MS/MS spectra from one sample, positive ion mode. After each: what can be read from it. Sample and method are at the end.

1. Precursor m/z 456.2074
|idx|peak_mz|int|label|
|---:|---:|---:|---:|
|1|438.1950|81|C18H32NO11+ (loss of H2O)|
|2|277.1469|129||
|3|276.1439|999|C12H22NO6+|
|4|259.1362|72||
|5|258.1334|578|C12H20NO5+|
|6|231.1424|76||
|7|230.1389|505|C11H20NO4+|
|8|212.1277|111|C11H18NO3+|
|9|210.1125|155|C11H16NO3+|
|10|132.1013|89|C6H14NO2+|
ID: Ion C18H34NO12+, likely [M+H]+ of C18H33NO12; structure open. tR 0.4 min.
Possible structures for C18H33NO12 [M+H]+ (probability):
CC(C)CC(NCC1(O)OCC(O)C(OC2OC(CO)C(O)C(O)C2O)C1O)C(=O)O 23%
CC(C)CC(NCC1(O)OC(CO)C(OC2OC(CO)C(O)C(O)C2O)C1O)C(=O)O 13%
not listed 64%

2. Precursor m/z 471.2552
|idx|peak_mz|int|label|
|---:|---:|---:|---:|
|1|358.1711|816|C14H24N5O6+|
|2|341.1449|291|C14H21N4O6+|
|3|261.1194|250|C9H17N4O5+|
|4|244.0929|345|C9H14N3O5+|
|5|243.1086|460|C9H15N4O4+|
|6|227.1032|239||
|7|227.0651|268||
|8|226.1185|999|C10H16N3O3+|
|9|208.1074|459|C10H14N3O2+|
|10|198.1231|336|C9H16N3O2+|
ID: Ion C20H35N6O7+, likely [M+H]+ of C20H34N6O7; structure open. tR 0.4 min.

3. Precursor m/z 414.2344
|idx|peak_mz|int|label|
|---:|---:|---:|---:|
|1|394.2069|145||
|2|233.1581|192||
|3|232.1538|934|C11H22NO4+|
|4|228.1324|152||
|5|218.1129|199|C8H16N3O4+|
|6|201.0873|846|C8H13N2O4+|
|7|200.1028|999|C8H14N3O3+|
|8|197.1296|306|C10H17N2O2+|
|9|170.1364|111||
|10|169.1337|950|C9H17N2O+|
ID: Ion C18H32N5O6+, likely [M+H]+ of C18H31N5O6; structure open. Class: Polypeptides. tR 0.5 min.
Possible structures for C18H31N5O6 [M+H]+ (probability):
CC(NC(=O)C(CCC(N)=O)NC(=O)C(NC(=O)C1CCCN1)C(C)C)C(=O)O (in silico) 21%
not listed 79%

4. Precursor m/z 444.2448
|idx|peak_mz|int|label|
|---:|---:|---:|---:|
|1|311.1697|207||
|2|267.0972|166|C12H15N2O5+|
|3|230.1138|312|C9H16N3O4+|
|4|227.1026|948|C10H15N2O4+|
|5|226.1184|999|C10H16N3O3+|
|6|212.1025|170|C9H14N3O3+|
|7|195.0768|130|C9H11N2O3+|
|8|183.1128|595|C9H15N2O2+|
|9|116.0689|164||
|10|101.0707|211|C4H9N2O+|
ID: Ion C19H34N5O7+, likely [M+H]+ of C19H33N5O7; structure open. tR 0.5 min.
Possible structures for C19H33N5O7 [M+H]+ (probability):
CC(C)C(N)C(=O)NC(C(=O)NC(CCC(N)=O)C(=O)N1CCCC1C(=O)O)C(C)O (in silico) 14%
not listed 86%

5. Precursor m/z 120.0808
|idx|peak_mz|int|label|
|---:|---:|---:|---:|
|1|120.0775|141||
|2|118.0668|170||
|3|107.0739|41||
|4|104.0581|110||
|5|103.0548|999|C8H7+ (loss of NH3)|
|6|102.0463|140|C8H6+•|
|7|95.0467|62||
|8|94.0622|68||
|9|91.0537|688|C7H7+ (loss of CH3N)|
|10|77.0390|165|C6H5+ (loss of C2H5N)|
ID: Ion formula C8H10N+; adduct and structure open. tR 0.5 min.

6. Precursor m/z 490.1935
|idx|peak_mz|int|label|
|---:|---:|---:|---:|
|1|472.1826|145|C21H30NO11+ (loss of H2O)|
|2|311.1333|213||
|3|310.1287|999|C15H20NO6+|
|4|293.1219|145||
|5|292.1183|733|C15H18NO5+|
|6|264.1242|409|C14H18NO4+|
|7|244.0980|300|C14H14NO3+|
|8|201.1244|308||
|9|178.0850|196||
|10|166.0878|249||
ID: Ion C21H32NO12+, likely [M+H]+ of C21H31NO12; structure open. Class: Carboxylic acids and derivatives. tR 0.6 min.
Possible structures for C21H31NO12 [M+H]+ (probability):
O=C(O)C(Cc1ccccc1)NCC1(O)OCC(O)C(OC2OC(CO)C(O)C(O)C2O)C1O 24%
O=C(O)C(Cc1ccccc1)NCC1(O)OC(CO)C(OC2OC(CO)C(O)C(O)C2O)C1O (in silico) 6%
not listed 70%

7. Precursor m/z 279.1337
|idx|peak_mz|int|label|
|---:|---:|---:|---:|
|1|214.1432|80||
|2|145.0718|37||
|3|137.0790|82||
|4|136.0756|999|C8H10NO+|
|5|120.0536|46||
|6|119.0498|230|C8H7O+|
|7|116.0712|208|C5H10NO2+|
|8|114.0556|37||
|9|92.0594|28||
|10|91.0545|165|C7H7+|
ID: [M+H]+ of C14H18N2O4: tyrosyl-proline, NC(Cc1ccc(O)cc1)C(=O)N1CCCC1C(=O)O, or an isomer much like it. tR 0.6 min.
Possible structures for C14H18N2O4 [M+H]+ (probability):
tyrosyl-proline, NC(Cc1ccc(O)cc1)C(=O)N1CCCC1C(=O)O 94%
not listed 6%

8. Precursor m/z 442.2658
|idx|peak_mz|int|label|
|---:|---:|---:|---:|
|1|442.2652|188|C20H36N5O6+ precursor|
|2|343.1980|418|C15H27N4O5+ (loss of C5H9NO)|
|3|246.1442|286|C10H20N3O4+|
|4|227.1046|102|C13H13N3O+•|
|5|226.1185|121|C10H16N3O3+|
|6|198.1305|93||
|7|197.1280|719|C10H17N2O2+|
|8|169.1335|999|C9H17N2O+|
|9|147.0759|497|C5H11N2O3+|
|10|130.0498|142|C5H8NO3+|
ID: Ion C20H36N5O6+, likely [M+H]+ of C20H35N5O6; structure open. tR 0.6 min.
Possible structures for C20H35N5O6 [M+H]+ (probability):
CC(C)C(N)C(=O)N1CCCC1C(=O)NC(C(=O)NC(CCC(N)=O)C(=O)O)C(C)C (in silico) 20%
not listed 80%

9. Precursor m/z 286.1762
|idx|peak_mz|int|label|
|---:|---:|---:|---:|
|1|202.1280|56||
|2|188.1304|63||
|3|169.0023|59||
|4|159.9733|67||
|5|154.1809|55||
|6|143.1181|492|C7H15N2O+|
|7|117.0715|135||
|8|116.1508|64||
|9|116.0705|999|C5H10NO2+|
|10|97.0318|89||
ID: Ion C13H24N3O4+, likely [M+H]+ of C13H23N3O4; structure open. tR 0.6 min.
Possible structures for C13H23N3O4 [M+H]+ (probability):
Gly-Leu-Pro, CC(C)CC(NC(=O)CN)C(=O)N1CCCC1C(=O)O 14%
Ile-Gly-Pro, CCC(C)C(N)C(=O)NCC(=O)N1CCCC1C(=O)O 11%
CC(C)CC(N)C(=O)NCC(=O)N1CCCC1C(=O)O 11%
Gly-Ile-Pro, CCC(C)C(NC(=O)CN)C(=O)N1CCCC1C(=O)O 10%
Ala-Val-Pro, CC(N)C(=O)NC(C(=O)N1CCCC1C(=O)O)C(C)C 8%
not listed 46%

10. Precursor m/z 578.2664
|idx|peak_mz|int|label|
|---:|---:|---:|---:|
|1|326.1720|412|C15H24N3O5+|
|2|317.1456|230||
|3|243.1340|491|C11H19N2O4+|
|4|231.0988|516|C9H15N2O5+|
|5|217.0820|661|C8H13N2O5+|
|6|215.1379|505||
|7|213.0864|999|C9H13N2O4+|
|8|203.1037|457|C8H15N2O4+|
|9|195.0767|389|C9H11N2O3+|
|10|185.0916|373|C8H13N2O3+|
ID: Ion C23H40N5O12+, likely [M+H]+ of C23H39N5O12; structure open. tR 0.7 min.
Possible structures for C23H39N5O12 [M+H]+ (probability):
CC(C)CC(NC(=O)C(NC(=O)C(N)CCC(=O)O)C(C)O)C(=O)NC(CCC(=O)O)C(=O)NC(CO)C(=O)O (in silico) 12%
CCC(C)C(NC(=O)C(CCC(=O)O)NC(=O)C(N)C(C)O)C(=O)NC(CCC(=O)O)C(=O)NC(CO)C(=O)O (in silico) 5%
not listed 83%

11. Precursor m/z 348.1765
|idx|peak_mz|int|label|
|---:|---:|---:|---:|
|1|247.1283|369|C10H19N2O5+|
|2|212.0913|404|C10H14NO4+|
|3|201.1226|736|C9H17N2O3+|
|4|189.0871|519|C7H13N2O4+|
|5|171.0756|999|C7H11N2O3+|
|6|166.0875|419||
|7|145.0973|397|C6H13N2O2+|
|8|141.1016|302|C7H13N2O+|
|9|132.1021|638|C6H14NO2+|
|10|129.0661|644|C5H9N2O2+|
ID: Ion C14H26N3O7+, likely [M+H]+ of C14H25N3O7; structure open. tR 1.0 min.

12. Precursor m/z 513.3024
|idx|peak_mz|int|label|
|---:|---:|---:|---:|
|1|400.1920|151||
|2|344.2013|112||
|3|343.1982|619|C15H27N4O5+|
|4|286.1493|104||
|5|246.1441|528|C10H20N3O4+|
|6|197.1288|590|C10H17N2O2+|
|7|169.1335|999|C9H17N2O+|
|8|147.0754|634||
|9|143.1190|121||
|10|130.0490|155|C5H8NO3+|
ID: Ion C23H41N6O7+, likely [M+H]+ of C23H40N6O7; structure open. tR 1.2 min.
Possible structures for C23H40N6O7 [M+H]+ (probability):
CC(N)C(=O)NC(C(=O)N1CCCC1C(=O)NC(C(=O)NC(CCC(N)=O)C(=O)O)C(C)C)C(C)C (in silico) 22%
not listed 78%

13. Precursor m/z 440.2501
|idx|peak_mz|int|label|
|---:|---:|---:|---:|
|1|440.2557|93|C20H34N5O6+ precursor|
|2|341.1805|285|C15H25N4O5+ (loss of C5H9NO)|
|3|325.1854|125|C15H25N4O4+|
|4|307.1779|91||
|5|227.1038|240|C10H15N2O4+|
|6|226.1182|999|C10H16N3O3+|
|7|198.1240|281|C9H16N3O2+|
|8|197.1272|194|C8H15N5O+•|
|9|169.1326|141||
|10|115.0863|187|C5H11N2O+|
ID: Ion C20H34N5O6+, likely [M+H]+ of C20H33N5O6; structure open. Class: Carboxylic acids and derivatives. tR 1.4 min.
Possible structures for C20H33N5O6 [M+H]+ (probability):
CC(C)C(N)C(=O)N1CCCC1C(=O)NC(CCC(N)=O)C(=O)N1CCCC1C(=O)O (in silico) 22%
not listed 78%

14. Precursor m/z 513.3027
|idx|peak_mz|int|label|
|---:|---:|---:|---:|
|1|513.3027|543|C23H41N6O7+ precursor|
|2|424.2577|204||
|3|414.2345|498|C18H32N5O6+ (loss of C5H9NO)|
|4|325.1873|445|C15H25N4O4+|
|5|296.1974|210|C15H26N3O3+|
|6|218.1130|589|C8H16N3O4+|
|7|201.0873|607||
|8|200.1024|624|C8H14N3O3+|
|9|197.1278|999|C10H17N2O2+|
|10|169.1331|795|C9H17N2O+|
ID: Ion C23H41N6O7+, likely [M+H]+ of C23H40N6O7; structure open. tR 1.7 min.
Possible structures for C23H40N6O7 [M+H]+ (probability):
CC(NC(=O)C(CCC(N)=O)NC(=O)C(NC(=O)C1CCCN1C(=O)C(N)C(C)C)C(C)C)C(=O)O (in silico) 21%
not listed 79%

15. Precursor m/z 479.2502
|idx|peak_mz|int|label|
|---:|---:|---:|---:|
|1|479.2474|165|C23H35N4O7+ precursor|
|2|316.1879|481|C14H26N3O5+|
|3|298.1702|162||
|4|262.1261|234||
|5|261.1233|404|C14H17N2O3+|
|6|233.1295|644|C13H17N2O2+|
|7|219.1369|125||
|8|197.1291|738|C10H17N2O2+|
|9|169.1342|999|C9H17N2O+|
|10|136.0762|518|C8H10NO+|
ID: Ion C23H35N4O7+, likely [M+H]+ of C23H34N4O7; structure open. tR 2.0 min.
Possible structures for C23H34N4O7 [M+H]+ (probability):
CC(C)C(NC(=O)C1CCCN1C(=O)C(N)Cc1ccc(O)cc1)C(=O)NC(C(=O)O)C(C)O (in silico) 21%
not listed 79%

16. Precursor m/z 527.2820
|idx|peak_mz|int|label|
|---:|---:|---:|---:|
|1|341.1823|325|C15H25N4O5+|
|2|293.1123|93|C14H17N2O5+|
|3|247.1084|90|C13H15N2O3+|
|4|227.1182|131|C14H15N2O+|
|5|226.1182|999|C10H16N3O3+|
|6|203.1023|95|C8H15N2O4+|
|7|198.1241|237|C9H16N3O2+|
|8|182.0808|64|C9H12NO3+|
|9|159.1136|85|C7H15N2O2+|
|10|115.0874|141|C5H11N2O+|
ID: Ion C23H39N6O8+, likely [M+H]+ of C23H38N6O8; structure open. tR 2.2 min.
Possible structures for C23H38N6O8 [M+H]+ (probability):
CC(C)C(NC(=O)C(N)CO)C(=O)N1CCCC1C(=O)NC(CCC(N)=O)C(=O)N1CCCC1C(=O)O (in silico) 16%
not listed 84%

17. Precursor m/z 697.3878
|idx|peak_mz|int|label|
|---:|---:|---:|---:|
|1|697.3873|999|C31H53N8O10+ precursor|
|2|582.3619|543|C27H48N7O7+|
|3|454.2292|365|C20H32N5O7+|
|4|426.2350|132||
|5|357.2480|128||
|6|341.1457|958||
|7|339.2039|163||
|8|244.1655|606|C11H22N3O3+|
|9|226.1184|215|C10H16N3O3+|
|10|101.0714|332|C4H9N2O+|
ID: Ion C31H53N8O10+, likely [M+H]+ of C31H52N8O10; structure open. tR 2.4 min.

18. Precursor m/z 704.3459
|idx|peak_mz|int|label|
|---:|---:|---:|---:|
|1|704.3444|300|C29H50N7O13+ precursor|
|2|572.2911|228||
|3|459.2086|199||
|4|415.2537|262||
|5|330.1657|999||
|6|312.1559|496||
|7|244.0920|269|C9H14N3O5+|
|8|229.1185|242||
|9|215.1389|249|C10H19N2O3+|
|10|201.1237|295|C9H17N2O3+|
ID: Ion C29H50N7O13+, likely [M+H]+ of C29H49N7O13; structure open. tR 2.5 min.

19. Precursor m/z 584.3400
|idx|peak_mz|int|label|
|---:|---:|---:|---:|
|1|415.2367|227||
|2|414.2338|999|C18H32N5O6+|
|3|325.1868|547||
|4|317.1819|140|C13H25N4O5+|
|5|228.1347|214|C10H18N3O3+|
|6|218.1134|840|C8H16N3O4+|
|7|201.0872|666|C8H13N2O4+|
|8|200.1028|849|C8H14N3O3+|
|9|197.1279|556|C10H17N2O2+|
|10|169.1334|844|C9H17N2O+|
ID: Ion C26H46N7O8+, likely [M+H]+ of C26H45N7O8; structure open. tR 2.5 min.

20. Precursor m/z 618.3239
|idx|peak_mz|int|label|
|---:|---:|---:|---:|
|1|438.2333|563|C20H32N5O6+|
|2|359.1742|142||
|3|358.1718|794|C14H24N5O6+|
|4|341.1805|245||
|5|341.1447|156|C14H21N4O6+|
|6|261.1212|138||
|7|243.1093|142|C9H15N4O4+|
|8|226.1189|999|C10H16N3O3+|
|9|198.1225|197|C7H14N6O+•|
|10|120.0800|145|C8H10N+|
ID: Ion C29H44N7O8+, likely [M+H]+ of C29H43N7O8; structure open. tR 2.6 min.

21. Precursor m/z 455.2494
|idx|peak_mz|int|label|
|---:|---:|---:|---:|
|1|229.1559|121|C11H21N2O3+|
|2|227.1023|413|C10H15N2O4+|
|3|211.1425|130||
|4|209.0920|782|C10H13N2O3+|
|5|199.1079|957|C9H15N2O3+|
|6|183.1488|376|C10H19N2O+|
|7|182.1013|120||
|8|181.0970|999|C9H13N2O2+|
|9|116.0703|399|C5H10NO2+|
|10|86.0968|111|C5H12N+|
ID: Ion C21H35N4O7+, likely [M+H]+ of C21H34N4O7; structure open. tR 2.7 min.
Possible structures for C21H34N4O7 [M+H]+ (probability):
CC(C)CC(NC(=O)C1CCCN1C(=O)C(N)CCC(=O)O)C(=O)N1CCCC1C(=O)O (in silico) 13%
CCC(C)C(NC(=O)C1CCCN1C(=O)C(N)CCC(=O)O)C(=O)N1CCCC1C(=O)O (in silico) 7%
not listed 80%

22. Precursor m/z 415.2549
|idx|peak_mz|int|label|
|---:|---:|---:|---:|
|1|298.1753|65|C14H24N3O4+|
|2|211.1442|217|C11H19N2O2+|
|3|205.1189|219|C8H17N2O4+|
|4|201.1255|84||
|5|184.1528|91||
|6|183.1490|999|C10H19N2O+|
|7|173.1275|66||
|8|159.1129|66|C7H15N2O2+|
|9|118.0853|44||
|10|86.0972|56|C5H12N+|
ID: Ion C19H35N4O6+, likely [M+H]+ of C19H34N4O6; structure open. Class: Polypeptides. tR 2.8 min.
Possible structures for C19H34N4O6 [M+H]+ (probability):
CCC(C)C(NC(=O)C1CCCN1)C(=O)NC(CO)C(=O)NC(C(=O)O)C(C)C (in silico) 13%
CC(C)CC(NC(=O)C1CCCN1)C(=O)NC(CO)C(=O)NC(C(=O)O)C(C)C (in silico) 8%
not listed 79%

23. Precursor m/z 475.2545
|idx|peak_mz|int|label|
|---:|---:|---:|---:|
|1|376.1860|148|C19H26N3O5+ (loss of C5H9NO)|
|2|360.1912|119|C19H26N3O4+|
|3|279.1335|310|C14H19N2O4+|
|4|261.1234|461|C14H17N2O3+|
|5|234.1308|122||
|6|233.1282|999|C13H17N2O2+|
|7|197.1283|506|C10H17N2O2+|
|8|169.1333|397|C9H17N2O+|
|9|136.0755|423|C8H10NO+|
|10|116.0705|173|C5H10NO2+|
ID: Ion C24H35N4O6+, likely [M+H]+ of C24H34N4O6; structure open. Class: Polypeptides. tR 2.8 min.
Possible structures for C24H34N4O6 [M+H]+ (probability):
CC(C)C(N)C(=O)N1CCCC1C(=O)NC(Cc1ccc(O)cc1)C(=O)N1CCCC1C(=O)O (in silico) 23%
not listed 77%

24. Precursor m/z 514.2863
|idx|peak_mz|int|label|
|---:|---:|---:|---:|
|1|381.2129|175|C18H29N4O5+|
|2|371.2277|135|C17H31N4O5+|
|3|286.1392|545|C12H20N3O5+|
|4|269.1318|128||
|5|268.1287|999|C12H18N3O4+|
|6|250.1185|135|C12H16N3O3+|
|7|242.1133|155|C10H16N3O4+|
|8|185.0918|502|C8H13N2O3+|
|9|181.0968|191|C9H13N2O2+|
|10|157.0969|328|C7H13N2O2+|
ID: Ion C23H40N5O8+, likely [M+H]+ of C23H39N5O8; structure open. Class: Polypeptides. tR 2.8 min.
Possible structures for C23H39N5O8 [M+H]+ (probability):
CCC(C)C(NC(=O)C(NC(=O)C1CCCN1C(=O)C(N)CO)C(C)O)C(=O)N1CCCC1C(=O)O (in silico) 7%
CC(C)CC(NC(=O)C(NC(=O)C1CCCN1C(=O)C(N)CO)C(C)O)C(=O)N1CCCC1C(=O)O (in silico) 4%
not listed 89%

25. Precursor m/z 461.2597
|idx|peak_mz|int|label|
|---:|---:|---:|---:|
|1|312.1552|264|C14H22N3O5+|
|2|247.1281|751|C10H19N2O5+|
|3|217.0812|999|C8H13N2O5+|
|4|201.1230|579|C9H17N2O3+|
|5|199.0695|274||
|6|197.1287|467|C10H17N2O2+|
|7|189.0861|647|C7H13N2O4+|
|8|187.1458|804||
|9|171.0759|546|C7H11N2O3+|
|10|142.1227|468|C8H16NO+|
ID: Ion C20H37N4O8+, likely [M+H]+ of C20H36N4O8; structure open. Class: Polypeptides. tR 2.8 min.

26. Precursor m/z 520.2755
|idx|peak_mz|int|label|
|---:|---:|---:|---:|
|1|279.1333|278|C14H19N2O4+|
|2|242.1496|291|C11H20N3O3+|
|3|224.1392|230|C11H18N3O2+|
|4|214.1543|999|C10H20N3O2+|
|5|197.1281|400|C10H17N2O2+|
|6|196.1442|445|C10H18N3O+|
|7|169.1330|114|C9H17N2O+|
|8|136.0753|498|C8H10NO+|
|9|129.0650|188|C5H9N2O2+|
|10|116.0702|219|C5H10NO2+|
ID: Ion C25H38N5O7+, likely [M+H]+ of C25H37N5O7; structure open. tR 2.9 min.
Possible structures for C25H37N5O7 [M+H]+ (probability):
CC(C)CC(NC(=O)C(N)CCC(N)=O)C(=O)NC(Cc1ccc(O)cc1)C(=O)N1CCCC1C(=O)O (in silico) 5%
CCC(C)C(NC(=O)C(N)CCC(N)=O)C(=O)NC(Cc1ccc(O)cc1)C(=O)N1CCCC1C(=O)O (in silico) 5%
not listed 90%

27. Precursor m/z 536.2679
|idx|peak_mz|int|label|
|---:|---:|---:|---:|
|1|536.2683|999|C23H39N5NaO8+ precursor|
|2|506.2571|218|C22H37N5NaO7+ (loss of CH2O)|
|3|439.2159|127|C18H32N4NaO7+ (loss of C5H7NO)|
|4|409.2043|59|C17H30N4NaO6+|
|5|393.2101|114|C17H30N4NaO5+|
|6|341.1847|191||
|7|256.1648|83|C12H22N3O3+|
|8|214.1438|106|C11H20NO3+|
|9|185.1281|167|C9H17N2O2+|
|10|136.0757|72|C8H10NO+|
ID: Ion C23H39N5NaO8+, likely [M+Na]+ of C23H39N5O8; structure open. tR 2.9 min.

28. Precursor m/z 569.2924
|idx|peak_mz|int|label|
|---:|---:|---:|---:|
|1|454.2293|243|C20H32N5O7+|
|2|438.2357|191|C20H32N5O6+|
|3|342.1475|141||
|4|341.1455|999|C14H21N4O6+|
|5|323.1329|209|C13H23O9+|
|6|230.1143|142|C9H16N3O4+|
|7|226.1184|284|C10H16N3O3+|
|8|213.0864|178|C9H13N2O4+|
|9|185.0915|213|C8H13N2O3+|
|10|101.0711|266|C4H9N2O+|
ID: Ion C25H41N6O9+, likely [M+H]+ of C25H40N6O9; structure open. tR 2.9 min.
Possible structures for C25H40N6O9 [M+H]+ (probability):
CCC(C)C(NC(=O)C(CCC(N)=O)NC(=O)C1CCCN1C(=O)C(N)CC(=O)O)C(=O)N1CCCC1C(=O)O (in silico) 11%
CC(C)CC(NC(=O)C(CCC(N)=O)NC(=O)C1CCCN1C(=O)C(N)CC(=O)O)C(=O)N1CCCC1C(=O)O (in silico) 7%
not listed 82%

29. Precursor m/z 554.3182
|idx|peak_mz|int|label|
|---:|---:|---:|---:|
|1|439.2555|57|C21H35N4O6+|
|2|326.2064|119|C16H28N3O4+|
|3|326.1713|214|C15H24N3O5+|
|4|230.1205|63||
|5|229.1182|550|C10H17N2O4+|
|6|211.1440|524|C11H19N2O2+|
|7|201.1233|257|C9H17N2O3+|
|8|184.1518|101||
|9|183.1490|999|C10H19N2O+|
|10|116.0705|84|C5H10NO2+|
ID: Ion C26H44N5O8+, likely [M+H]+ of C26H43N5O8; structure open. tR 3.0 min.

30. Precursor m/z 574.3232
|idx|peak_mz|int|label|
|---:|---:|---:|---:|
|1|376.1866|239|C19H26N3O5+|
|2|279.1337|176|C14H19N2O4+|
|3|262.1254|103||
|4|261.1230|603|C14H17N2O3+|
|5|234.1315|133||
|6|233.1283|999|C13H17N2O2+|
|7|199.1435|94|C10H19N2O2+|
|8|171.1488|102|C9H19N2O+|
|9|136.0758|86|C8H10NO+|
|10|116.0709|59|C5H10NO2+|
ID: Ion C29H44N5O7+, likely [M+H]+ of C29H43N5O7; structure open. tR 3.0 min.
Possible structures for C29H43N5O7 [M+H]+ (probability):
CC(C)C(N)C(=O)NC(C(=O)N1CCCC1C(=O)NC(Cc1ccc(O)cc1)C(=O)N1CCCC1C(=O)O)C(C)C (in silico) 22%
not listed 78%

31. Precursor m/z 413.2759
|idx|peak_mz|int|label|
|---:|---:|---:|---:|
|1|413.2737|47|C20H37N4O5+ precursor|
|2|301.1925|31||
|3|300.1913|522|C14H26N3O4+|
|4|212.1454|96||
|5|211.1437|718|C11H19N2O2+|
|6|204.1407|34||
|7|203.1391|229|C9H19N2O3+|
|8|184.1521|117||
|9|183.1490|999|C10H19N2O+|
|10|86.0960|57|C5H12N+|
ID: Ion C20H37N4O5+, likely [M+H]+ of C20H36N4O5; structure open. tR 3.1 min.

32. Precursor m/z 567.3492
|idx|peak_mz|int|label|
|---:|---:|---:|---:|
|1|567.3487|100|C27H47N6O7+ precursor|
|2|324.2281|29||
|3|245.1320|111||
|4|244.1292|999|C10H18N3O4+|
|5|227.1027|65|C10H15N2O4+|
|6|212.1467|44||
|7|211.1441|295|C11H19N2O2+|
|8|183.1489|200|C10H19N2O+|
|9|147.0762|194|C5H11N2O3+|
|10|130.0496|34||
ID: Ion formula C27H47N6O7+; adduct and structure open. tR 3.1 min.

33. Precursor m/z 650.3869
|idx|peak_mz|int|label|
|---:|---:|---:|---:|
|1|650.3856|787|C31H52N7O8+ precursor|
|2|535.3218|388|C26H43N6O6+|
|3|436.2555|322|C21H34N5O5+|
|4|341.1842|334||
|5|326.2069|259|C16H28N3O4+|
|6|325.1863|365||
|7|226.1181|999|C10H16N3O3+|
|8|211.1445|604|C11H19N2O2+|
|9|183.1492|468|C10H19N2O+|
|10|169.1333|216|C9H17N2O+|
ID: Ion C31H52N7O8+, likely [M+H]+ of C31H51N7O8; structure open. tR 3.1 min.
Possible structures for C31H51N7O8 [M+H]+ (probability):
CCC(C)C(NC(=O)C1CCCN1C(=O)C(CCC(N)=O)NC(=O)C1CCCN1C(=O)C(N)C(C)C)C(=O)N1CCCC1C(=O)O (in silico) 7%
CC(C)CC(NC(=O)C1CCCN1C(=O)C(CCC(N)=O)NC(=O)C1CCCN1C(=O)C(N)C(C)C)C(=O)N1CCCC1C(=O)O (in silico) 4%
not listed 89%

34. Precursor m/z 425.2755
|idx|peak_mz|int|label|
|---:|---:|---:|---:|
|1|312.1931|89||
|2|310.2119|131|C16H28N3O3+|
|3|215.1403|118||
|4|212.1471|113||
|5|211.1433|967|C11H19N2O2+|
|6|197.1276|475|C10H17N2O2+|
|7|183.1487|748|C10H19N2O+|
|8|170.1384|95||
|9|169.1335|999|C9H17N2O+|
|10|116.0707|195|C5H10NO2+|
ID: Ion C21H37N4O5+, likely [M+H]+ of C21H36N4O5; structure open. tR 3.2 min.
Possible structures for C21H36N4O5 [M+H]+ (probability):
CC(C)CC(N)C(=O)N1CCCC1C(=O)NC(C(=O)N1CCCC1C(=O)O)C(C)C (in silico) 14%
CCC(C)C(N)C(=O)N1CCCC1C(=O)NC(C(=O)N1CCCC1C(=O)O)C(C)C (in silico) 4%
not listed 82%

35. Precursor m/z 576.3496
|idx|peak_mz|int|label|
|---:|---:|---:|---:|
|1|576.3489|149|C28H46N7O6+ precursor|
|2|461.2864|115|C23H37N6O4+|
|3|326.2069|289|C16H28N3O4+|
|4|251.1501|739||
|5|224.1574|119||
|6|223.1552|999||
|7|211.1440|696|C11H19N2O2+|
|8|183.1490|602|C10H19N2O+|
|9|178.1334|195|C10H16N3+|
|10|110.0717|238|C5H8N3+|
ID: Ion C28H46N7O6+, likely [M+H]+ of C28H45N7O6; structure open. tR 3.2 min.
Possible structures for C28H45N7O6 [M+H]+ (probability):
CC(C)CC(NC(=O)C1CCCN1C(=O)C(CC(C)C)NC(=O)C(N)Cc1cnc[nH]1)C(=O)N1CCCC1C(=O)O 13%
CCC(C)C(NC(=O)C1CCCN1C(=O)C(NC(=O)C(N)Cc1cnc[nH]1)C(C)CC)C(=O)N1CCCC1C(=O)O (in silico) 4%
CCC(C)C(NC(=O)C(N)Cc1cnc[nH]1)C(=O)N1CCCC1C(=O)NC(CC(C)C)C(=O)N1CCCC1C(=O)O (in silico) 3%
not listed 80%

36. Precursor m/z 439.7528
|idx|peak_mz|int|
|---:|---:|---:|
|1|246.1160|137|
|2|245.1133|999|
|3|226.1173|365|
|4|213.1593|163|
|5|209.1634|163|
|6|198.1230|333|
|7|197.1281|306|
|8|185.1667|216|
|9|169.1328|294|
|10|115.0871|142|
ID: Unassigned. tR 3.3 min.

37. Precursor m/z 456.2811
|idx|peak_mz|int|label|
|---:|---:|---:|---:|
|1|341.2168|39||
|2|229.1536|79||
|3|228.1346|203|C10H18N3O3+|
|4|201.1421|108||
|5|200.1393|999|C9H18N3O2+|
|6|183.1123|163|C9H15N2O2+|
|7|155.1176|170|C8H15N2O+|
|8|141.1021|93|C7H13N2O+|
|9|116.0710|98|C5H10NO2+|
|10|86.0970|50|C5H12N+|
ID: Ion C21H38N5O6+, likely [M+H]+ of C21H37N5O6; structure open. tR 3.3 min.
Possible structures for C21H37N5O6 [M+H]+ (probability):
CC(C)CC(NC(=O)C(N)CC(N)=O)C(=O)NC(CC(C)C)C(=O)N1CCCC1C(=O)O (in silico) 5%
CCC(C)C(NC(=O)C(N)CC(N)=O)C(=O)NC(CC(C)C)C(=O)N1CCCC1C(=O)O (in silico) 4%
CCC(C)C(NC(=O)C(CC(C)C)NC(=O)C(N)CC(N)=O)C(=O)N1CCCC1C(=O)O (in silico) 3%
not listed 88%

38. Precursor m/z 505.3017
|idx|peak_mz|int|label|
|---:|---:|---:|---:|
|1|280.1372|59||
|2|279.1341|421|C14H19N2O4+|
|3|228.1775|41||
|4|227.1752|331|C12H23N2O2+|
|5|200.1833|90||
|6|199.1803|816|C11H23N2O+|
|7|137.0791|85||
|8|136.0755|999|C8H10NO+|
|9|116.0708|379|C5H10NO2+|
|10|86.0968|141|C5H12N+|
ID: Ion C26H41N4O6+, likely [M+H]+ of C26H40N4O6; structure open. Class: Polypeptides. tR 3.3 min.

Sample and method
Source: Homo sapiens
Acquired on: maXis
Study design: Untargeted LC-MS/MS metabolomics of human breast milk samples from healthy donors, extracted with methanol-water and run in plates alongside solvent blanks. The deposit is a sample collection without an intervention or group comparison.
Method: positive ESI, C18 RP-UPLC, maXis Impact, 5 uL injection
Extract: methanol-water (4:1)
Clinical group: healthy
Material: breast milk
